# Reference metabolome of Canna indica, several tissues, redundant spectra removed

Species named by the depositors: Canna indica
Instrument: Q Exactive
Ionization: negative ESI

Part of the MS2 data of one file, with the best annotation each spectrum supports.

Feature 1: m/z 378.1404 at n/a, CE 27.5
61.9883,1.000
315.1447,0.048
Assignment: Level 4: C15H24NO10-.

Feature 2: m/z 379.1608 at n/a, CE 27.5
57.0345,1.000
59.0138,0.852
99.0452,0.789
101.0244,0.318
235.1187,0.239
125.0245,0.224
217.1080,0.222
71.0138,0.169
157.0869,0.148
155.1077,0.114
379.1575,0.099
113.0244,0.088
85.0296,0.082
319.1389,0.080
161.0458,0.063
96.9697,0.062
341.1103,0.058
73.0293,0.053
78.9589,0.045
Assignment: Likely formula C16H28O10 ([M-H]-, ion C16H27O10-). Class: Saccharolipids.
Fragment ions: 57.0345 C3H5O-; 59.0138 C2H3O2-; 71.0138 C3H3O2-; 73.0293 C3H5O2-; 85.0296 C4H5O2-; 99.0452 C5H7O2-; 101.0244 C4H5O3-; 113.0244 C5H5O3-; 125.0245 C6H5O3-; 155.1077 C9H15O2-; 157.0869 C8H13O3-; 161.0458 C6H9O5-; 217.1080 C10H17O5-; 235.1187 C10H19O6-
Ranked candidates for C16H28O10 [M-H]-: CCC(C)OC1OC(COC(=O)CC(C)(O)CC(=O)O)C(O)C(O)C1O (in silico) 12%; CC(C)COC1OC(COC(=O)CC(C)(O)CC(=O)O)C(O)C(O)C1O (in silico) 5%; not listed 83%

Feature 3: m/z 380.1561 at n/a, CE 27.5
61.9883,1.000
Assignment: Best ion formula, uncertain: C15H26NO10-.
